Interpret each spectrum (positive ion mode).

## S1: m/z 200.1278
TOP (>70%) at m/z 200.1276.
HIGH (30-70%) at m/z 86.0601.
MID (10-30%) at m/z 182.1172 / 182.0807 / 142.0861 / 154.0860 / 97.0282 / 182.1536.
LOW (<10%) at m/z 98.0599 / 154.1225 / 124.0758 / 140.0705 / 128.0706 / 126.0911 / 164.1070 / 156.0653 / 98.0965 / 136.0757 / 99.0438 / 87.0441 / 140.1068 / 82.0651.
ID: The ion is C10H18NO3+. (p = 0.99). tR 26 s.
Peak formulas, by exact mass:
82.0651 = C5H8N+
86.0601 = C4H8NO+
87.0441 = C4H7O2+
97.0282 = C5H5O2+
98.0599 = C5H8NO+
98.0965 = C6H12N+
99.0438 = C5H7O2+
124.0758 = C7H10NO+
126.0911 = C7H12NO+
128.0706 = C6H10NO2+
136.0757 = C8H10NO+
140.0705 = C7H10NO2+
140.1068 = C8H14NO+
142.0861 = C7H12NO2+
154.0860 = C8H12NO2+
154.1225 = C9H16NO+
156.0653 = C7H10NO3+
164.1070 = C10H14NO+
182.1172 = C10H16NO2+
200.1276 = C10H18NO3+ precursor

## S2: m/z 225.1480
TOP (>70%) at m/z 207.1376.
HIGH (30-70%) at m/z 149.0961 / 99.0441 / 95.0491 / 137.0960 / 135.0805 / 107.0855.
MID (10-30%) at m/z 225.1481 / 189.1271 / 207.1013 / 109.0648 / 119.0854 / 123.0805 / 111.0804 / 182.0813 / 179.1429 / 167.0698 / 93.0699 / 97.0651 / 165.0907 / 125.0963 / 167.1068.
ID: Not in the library, but it fragments like Dihydroactinidiolide (CC1(C)CCCC2(C)OC(=O)C=C12) offset by +44.0262 = +C2H4O. So [M+H]+ of C13H20O3. The scaffold is a hypothesis. tR 118 s.
Peak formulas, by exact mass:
93.0699 = C7H9+
95.0491 = C6H7O+
97.0651 = C6H9O+
99.0441 = C5H7O2+
107.0855 = C8H11+
109.0648 = C7H9O+
111.0804 = C7H11O+
119.0854 = C9H11+
123.0805 = C8H11O+
125.0963 = C8H13O+
135.0805 = C9H11O+
137.0960 = C9H13O+
149.0961 = C10H13O+
165.0907 = C10H13O2+
167.1068 = C10H15O2+
179.1429 = C12H19O+
189.1271 = C13H17O+
207.1376 = C13H19O2+
225.1481 = C13H21O3+ precursor

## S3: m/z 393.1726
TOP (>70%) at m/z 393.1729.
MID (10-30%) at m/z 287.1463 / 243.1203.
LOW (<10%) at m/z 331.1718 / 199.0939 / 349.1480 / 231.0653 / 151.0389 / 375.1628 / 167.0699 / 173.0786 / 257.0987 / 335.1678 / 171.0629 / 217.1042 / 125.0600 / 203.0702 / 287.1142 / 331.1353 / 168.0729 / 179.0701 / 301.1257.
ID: C15H30NaO10+; most likely C15H30O10 as [M+Na]+. No structure assigned. (p = 0.97). tR 124 s.
Possible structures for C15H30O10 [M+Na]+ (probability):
O=C(O)OCCOCCOCCOCCOCCOCCOCCO 0.11
O=C(O)C(O)COCCOCCOCCOCCOCCOCCO (in silico) 0.07
other 0.82
Peak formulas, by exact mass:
125.0600 = C7H9O2+
151.0389 = C8H7O3+
167.0699 = C9H11O3+
171.0629 = C6H12NaO4+
173.0786 = C6H14NaO4+
179.0701 = C10H11O3+
199.0939 = C8H16NaO4+
203.0702 = C12H11O3+
217.1042 = C8H18NaO5+
243.1203 = C10H20NaO5+
257.0987 = C10H18NaO6+
287.1463 = C12H24NaO6+
301.1257 = C12H22NaO7+
331.1353 = C13H24NaO8+
331.1718 = C14H28NaO7+
335.1678 = C13H28NaO8+
375.1628 = C15H28NaO9+
393.1729 = C15H30NaO10+ precursor

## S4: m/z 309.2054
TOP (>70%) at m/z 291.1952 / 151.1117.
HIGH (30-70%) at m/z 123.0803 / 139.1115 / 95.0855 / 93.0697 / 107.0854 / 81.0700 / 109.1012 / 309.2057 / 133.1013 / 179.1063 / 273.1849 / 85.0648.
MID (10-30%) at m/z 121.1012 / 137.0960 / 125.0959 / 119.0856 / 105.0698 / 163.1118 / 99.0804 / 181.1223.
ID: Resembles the [M+H-H2O]+ spectrum of FA 18:3;O2 (m/z 293.2111); the precursor differs by +O. That gives C18H29O4+. Probably an extra oxygen (hydroxylated or oxidized form); the site is not known. The formula is firmer than the structure. tR 315 s.
Peak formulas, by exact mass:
81.0700 = C6H9+
85.0648 = C5H9O+
93.0697 = C7H9+
95.0855 = C7H11+
99.0804 = C6H11O+
105.0698 = C8H9+
107.0854 = C8H11+
109.1012 = C8H13+
119.0856 = C9H11+
121.1012 = C9H13+
123.0803 = C8H11O+
125.0959 = C8H13O+
133.1013 = C10H13+
137.0960 = C9H13O+
139.1115 = C9H15O+
151.1117 = C10H15O+
163.1118 = C11H15O+
179.1063 = C11H15O2+
291.1952 = C18H27O3+
309.2057 = C18H29O4+ precursor

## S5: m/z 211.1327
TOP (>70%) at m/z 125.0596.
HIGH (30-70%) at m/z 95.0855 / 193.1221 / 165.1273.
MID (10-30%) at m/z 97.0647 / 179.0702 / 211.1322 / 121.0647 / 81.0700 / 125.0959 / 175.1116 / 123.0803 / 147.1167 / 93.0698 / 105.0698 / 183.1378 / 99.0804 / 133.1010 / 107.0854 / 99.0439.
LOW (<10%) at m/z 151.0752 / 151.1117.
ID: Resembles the [M+H-H2O]+ spectrum of 5-(6-Methyl-6-hydroxyheptyl)furan-2(5H)-one (CC(C)(O)CCCCCC1C=CC(=O)O1, m/z 195.1380); the precursor differs by +O. That gives C12H19O3+. Treat the relationship as a lead only. tR 169 s.
Peak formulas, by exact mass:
81.0700 = C6H9+
93.0698 = C7H9+
95.0855 = C7H11+
97.0647 = C6H9O+
99.0439 = C5H7O2+
99.0804 = C6H11O+
105.0698 = C8H9+
107.0854 = C8H11+
121.0647 = C8H9O+
123.0803 = C8H11O+
125.0596 = C7H9O2+
125.0959 = C8H13O+
133.1010 = C10H13+
147.1167 = C11H15+
151.0752 = C9H11O2+
151.1117 = C10H15O+
165.1273 = C11H17O+
175.1116 = C12H15O+
193.1221 = C12H17O2+
211.1322 = C12H19O3+ precursor

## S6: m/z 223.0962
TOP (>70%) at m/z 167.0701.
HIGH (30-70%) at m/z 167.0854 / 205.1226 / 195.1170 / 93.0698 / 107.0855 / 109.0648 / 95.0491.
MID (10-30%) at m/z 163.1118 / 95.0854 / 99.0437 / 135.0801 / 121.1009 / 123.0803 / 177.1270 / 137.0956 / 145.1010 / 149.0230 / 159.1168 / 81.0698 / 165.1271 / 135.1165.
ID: The ion is C12H15O4+. Possibly formed in the source. (p = 1.00). tR 257 s.
Peak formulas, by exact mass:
81.0698 = C6H9+
93.0698 = C7H9+
95.0491 = C6H7O+
95.0854 = C7H11+
99.0437 = C5H7O2+
107.0855 = C8H11+
109.0648 = C7H9O+
121.1009 = C9H13+
123.0803 = C8H11O+
135.0801 = C9H11O+
135.1165 = C10H15+
137.0956 = C9H13O+
145.1010 = C11H13+
149.0230 = C8H5O3+
167.0701 = C9H11O3+

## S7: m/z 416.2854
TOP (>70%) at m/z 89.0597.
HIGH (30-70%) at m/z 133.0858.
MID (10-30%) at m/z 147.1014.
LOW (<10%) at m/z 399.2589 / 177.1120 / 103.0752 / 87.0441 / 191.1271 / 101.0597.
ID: C18H42NO9+; most likely C18H38O9 as [M+NH4]+. No structure assigned. Likely class: Organooxygen compounds. (p = 0.99). tR 171 s.
Possible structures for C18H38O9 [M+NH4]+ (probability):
CC(O)COC(C)COCCOCCOCCOCCOCCOCCO (in silico) 0.13
COCCOCCOCCOCCOCCOCCOCCOCCCO 0.05
COCCOCCOCCOCCOCCOCCOCCOCCOC 0.05
CC(CO)OCC(C)OCCOCCOCCOCCOCCOCCO (in silico) 0.03
other 0.74
Peak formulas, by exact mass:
87.0441 = C4H7O2+
89.0597 = C4H9O2+
103.0752 = C5H11O2+
133.0858 = C6H13O3+
147.1014 = C7H15O3+
177.1120 = C8H17O4+
191.1271 = C9H19O4+
399.2589 = C18H39O9+

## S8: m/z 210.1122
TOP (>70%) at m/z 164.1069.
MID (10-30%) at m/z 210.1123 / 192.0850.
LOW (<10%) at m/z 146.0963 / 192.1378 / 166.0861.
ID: The ion is C11H16NO3+. (p = 1.00). tR 32 s.
Peak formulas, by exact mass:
146.0963 = C10H12N+
164.1069 = C10H14NO+
210.1123 = C11H16NO3+ precursor

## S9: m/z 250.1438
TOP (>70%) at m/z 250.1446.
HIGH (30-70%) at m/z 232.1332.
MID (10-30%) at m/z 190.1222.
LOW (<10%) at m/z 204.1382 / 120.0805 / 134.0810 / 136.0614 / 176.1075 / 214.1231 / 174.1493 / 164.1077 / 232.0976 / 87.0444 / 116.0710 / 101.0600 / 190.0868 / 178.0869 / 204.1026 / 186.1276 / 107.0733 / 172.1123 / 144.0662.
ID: The ion is C14H20NO3+. (p = 1.00). tR 35 s.
Peak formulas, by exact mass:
87.0444 = C4H7O2+
101.0600 = C5H9O2+
116.0710 = C5H10NO2+
120.0805 = C8H10N+
134.0810 = C5H12NO3+
164.1077 = C10H14NO+
176.1075 = C11H14NO+
178.0869 = C10H12NO2+
190.0868 = C11H12NO2+
190.1222 = C12H16NO+
204.1382 = C13H18NO+
214.1231 = C14H16NO+
232.1332 = C14H18NO2+
250.1446 = C14H20NO3+ precursor

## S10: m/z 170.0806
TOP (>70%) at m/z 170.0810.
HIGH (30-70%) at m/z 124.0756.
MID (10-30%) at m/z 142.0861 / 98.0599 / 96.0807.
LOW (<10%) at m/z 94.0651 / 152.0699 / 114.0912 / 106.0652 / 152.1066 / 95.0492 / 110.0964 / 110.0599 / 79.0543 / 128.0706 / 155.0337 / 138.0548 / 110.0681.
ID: The ion is C8H12NO3+. (p = 0.99). tR 34 s.
Peak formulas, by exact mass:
94.0651 = C6H8N+
95.0492 = C6H7O+
96.0807 = C6H10N+
98.0599 = C5H8NO+
106.0652 = C7H8N+
110.0599 = C6H8NO+
114.0912 = C6H12NO+
124.0756 = C7H10NO+
142.0861 = C7H12NO2+
152.0699 = C8H10NO2+
170.0810 = C8H12NO3+ precursor

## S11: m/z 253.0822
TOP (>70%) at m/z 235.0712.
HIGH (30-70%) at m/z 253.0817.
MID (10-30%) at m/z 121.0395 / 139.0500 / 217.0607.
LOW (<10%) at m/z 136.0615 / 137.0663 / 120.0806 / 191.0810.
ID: C11H13N2O5+; most likely C11H12N2O5 as [M+H]+. No structure assigned. Likely class: Pyridines and derivatives. (p = 0.93). tR 25 s.
Possible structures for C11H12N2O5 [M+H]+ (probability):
O=C(O)CCCC(=O)Nc1ncccc1C(=O)O (in silico) 0.15
other 0.85
Peak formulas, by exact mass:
121.0395 = C6H5N2O+
139.0500 = C6H7N2O2+
217.0607 = C11H9N2O3+
235.0712 = C11H11N2O4+
253.0817 = C11H13N2O5+ precursor

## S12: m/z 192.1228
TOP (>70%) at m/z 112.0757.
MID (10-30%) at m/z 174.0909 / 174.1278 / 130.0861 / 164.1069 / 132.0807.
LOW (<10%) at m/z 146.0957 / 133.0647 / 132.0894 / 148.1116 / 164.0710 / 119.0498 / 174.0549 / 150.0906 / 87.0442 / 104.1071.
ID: The ion is C8H18NO4+. (p = 0.95). tR 46 s.
Possible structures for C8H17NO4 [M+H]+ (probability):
4-[2-(2-hydroxyethoxy)ethylamino]butanoic acid, O=C(O)CCCNCCOCCO 0.16
other 0.84
Peak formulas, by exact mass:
87.0442 = C4H7O2+
104.1071 = C5H14NO+
112.0757 = C6H10NO+
130.0861 = C6H12NO2+

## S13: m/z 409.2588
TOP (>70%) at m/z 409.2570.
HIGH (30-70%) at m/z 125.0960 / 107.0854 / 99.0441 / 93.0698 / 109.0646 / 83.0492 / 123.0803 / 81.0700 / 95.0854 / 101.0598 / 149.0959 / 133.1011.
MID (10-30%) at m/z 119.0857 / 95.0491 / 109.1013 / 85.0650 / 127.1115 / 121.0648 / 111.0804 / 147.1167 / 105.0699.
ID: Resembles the [M+H]+ spectrum of a known compound (CC(=O)OC1C(=O)C(C)=C(CCC(C)CC(=O)O)C2(C)CCCC(C)(C)C12, m/z 379.2479); the precursor differs by +CH2O. So [M+H]+ of C23H36O6. The link is tentative. tR 273 s.
Peak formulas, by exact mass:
81.0700 = C6H9+
85.0650 = C5H9O+
93.0698 = C7H9+
95.0491 = C6H7O+
95.0854 = C7H11+
99.0441 = C5H7O2+
101.0598 = C5H9O2+
105.0699 = C8H9+
107.0854 = C8H11+
109.0646 = C7H9O+
109.1013 = C8H13+
111.0804 = C7H11O+
119.0857 = C9H11+
121.0648 = C8H9O+
123.0803 = C8H11O+
125.0960 = C8H13O+
133.1011 = C10H13+
147.1167 = C11H15+
149.0959 = C10H13O+
409.2570 = C23H37O6+ precursor

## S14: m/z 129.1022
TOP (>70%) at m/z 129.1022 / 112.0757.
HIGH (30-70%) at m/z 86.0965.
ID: The ion is C6H13N2O+. (p = 1.00). tR 64 s.
Peak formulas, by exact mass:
86.0965 = C5H12N+
112.0757 = C6H10NO+
129.1022 = C6H13N2O+ precursor

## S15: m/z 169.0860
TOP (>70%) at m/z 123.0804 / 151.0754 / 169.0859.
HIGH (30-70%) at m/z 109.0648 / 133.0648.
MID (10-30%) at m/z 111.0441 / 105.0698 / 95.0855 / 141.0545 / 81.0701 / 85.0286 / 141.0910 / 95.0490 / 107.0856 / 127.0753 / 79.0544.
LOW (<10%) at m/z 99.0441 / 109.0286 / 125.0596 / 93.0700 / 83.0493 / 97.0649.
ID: Level 3: related to the [M+H]+ ion of Terrein, CC=CC1=CC(=O)C(O)C1O, with +CH2 (+14.0157 Da). That gives C9H12O3 ([M+H]+). The link is tentative. tR 69 s.
Peak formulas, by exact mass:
79.0544 = C6H7+
81.0701 = C6H9+
93.0700 = C7H9+
95.0490 = C6H7O+
95.0855 = C7H11+
105.0698 = C8H9+
107.0856 = C8H11+
109.0648 = C7H9O+
111.0441 = C6H7O2+
123.0804 = C8H11O+
125.0596 = C7H9O2+
127.0753 = C7H11O2+
133.0648 = C9H9O+
141.0910 = C8H13O2+
151.0754 = C9H11O2+
169.0859 = C9H13O3+ precursor

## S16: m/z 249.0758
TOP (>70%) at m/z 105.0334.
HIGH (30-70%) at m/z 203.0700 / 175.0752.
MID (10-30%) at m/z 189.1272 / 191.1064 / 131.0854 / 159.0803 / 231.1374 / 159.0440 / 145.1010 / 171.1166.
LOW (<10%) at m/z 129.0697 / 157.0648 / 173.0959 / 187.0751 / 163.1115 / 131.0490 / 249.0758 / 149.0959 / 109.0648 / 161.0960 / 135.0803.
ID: The ion is C13H13O5+. (p = 0.97). tR 180 s.
Peak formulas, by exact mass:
105.0334 = C7H5O+
109.0648 = C7H9O+
129.0697 = C10H9+
131.0490 = C9H7O+
131.0854 = C10H11+
135.0803 = C9H11O+
149.0959 = C10H13O+
157.0648 = C11H9O+
159.0440 = C10H7O2+
159.0803 = C11H11O+
161.0960 = C11H13O+
175.0752 = C11H11O2+
187.0751 = C12H11O2+
203.0700 = C12H11O3+
249.0758 = C13H13O5+ precursor

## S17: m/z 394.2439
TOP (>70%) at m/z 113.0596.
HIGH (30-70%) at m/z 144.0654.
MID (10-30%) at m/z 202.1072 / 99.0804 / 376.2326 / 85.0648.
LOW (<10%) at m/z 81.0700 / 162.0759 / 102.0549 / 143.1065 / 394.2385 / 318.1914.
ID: Precursor ion composition C18H36NO8+; no structure assigned. tR 191 s.
Peak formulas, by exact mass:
81.0700 = C6H9+
85.0648 = C5H9O+
99.0804 = C6H11O+
102.0549 = C4H8NO2+
113.0596 = C6H9O2+
143.1065 = C8H15O2+
144.0654 = C6H10NO3+
162.0759 = C6H12NO4+
202.1072 = C9H16NO4+
376.2326 = C18H34NO7+

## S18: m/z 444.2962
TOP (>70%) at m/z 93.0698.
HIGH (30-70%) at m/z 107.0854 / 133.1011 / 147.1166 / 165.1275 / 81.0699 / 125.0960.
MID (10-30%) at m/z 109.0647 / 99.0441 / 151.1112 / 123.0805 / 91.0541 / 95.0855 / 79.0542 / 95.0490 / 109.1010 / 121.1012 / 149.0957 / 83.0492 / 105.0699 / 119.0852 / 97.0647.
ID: Level 3: related to the [M+NH4]+ ion of Bonactin, CCC(O)CC1CCC(C(C)C(=O)OC(C)CC2CCC(C(C)C(=O)O)O2)O1, with +C2H2 (+26.0157 Da). So [M+NH4]+ of C23H38O7. The scaffold is a hypothesis. tR 287 s.
Peak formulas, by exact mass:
79.0542 = C6H7+
81.0699 = C6H9+
83.0492 = C5H7O+
91.0541 = C7H7+
93.0698 = C7H9+
95.0490 = C6H7O+
95.0855 = C7H11+
97.0647 = C6H9O+
105.0699 = C8H9+
107.0854 = C8H11+
109.0647 = C7H9O+
109.1010 = C8H13+
119.0852 = C9H11+
121.1012 = C9H13+
123.0805 = C8H11O+
125.0960 = C8H13O+
133.1011 = C10H13+
147.1166 = C11H15+
149.0957 = C10H13O+
151.1112 = C10H15O+
165.1275 = C11H17O+

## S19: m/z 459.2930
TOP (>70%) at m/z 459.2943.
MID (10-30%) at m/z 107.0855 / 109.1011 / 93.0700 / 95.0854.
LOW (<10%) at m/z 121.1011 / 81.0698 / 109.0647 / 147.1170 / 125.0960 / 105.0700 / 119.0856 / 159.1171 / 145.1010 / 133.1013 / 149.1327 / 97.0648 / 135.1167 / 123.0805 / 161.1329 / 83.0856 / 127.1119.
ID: Best formula C24H42O8 as [M+H]+; not identified further. tR 338 s.
Peak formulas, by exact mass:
81.0698 = C6H9+
83.0856 = C6H11+
93.0700 = C7H9+
95.0854 = C7H11+
97.0648 = C6H9O+
105.0700 = C8H9+
107.0855 = C8H11+
109.0647 = C7H9O+
109.1011 = C8H13+
119.0856 = C9H11+
121.1011 = C9H13+
123.0805 = C8H11O+
125.0960 = C8H13O+
127.1119 = C8H15O+
133.1013 = C10H13+
135.1167 = C10H15+
145.1010 = C11H13+
147.1170 = C11H15+
149.1327 = C11H17+
159.1171 = C12H15+
161.1329 = C12H17+
459.2943 = C24H43O8+ precursor

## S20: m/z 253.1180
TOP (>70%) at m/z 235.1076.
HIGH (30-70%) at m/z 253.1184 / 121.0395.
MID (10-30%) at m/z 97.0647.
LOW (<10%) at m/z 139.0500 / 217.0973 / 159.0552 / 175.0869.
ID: C12H17N2O4+; most likely C12H16N2O4 as [M+H]+. No structure assigned. (p = 0.74). tR 38 s.
Peak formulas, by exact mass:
97.0647 = C6H9O+
121.0395 = C6H5N2O+
235.1076 = C12H15N2O3+
253.1184 = C12H17N2O4+ precursor

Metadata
Study organism: Homo sapiens
Instrument: Q Exactive
Setting: house
Material: surface swab
Extract: ethanol
Study: Homechem LCMS data
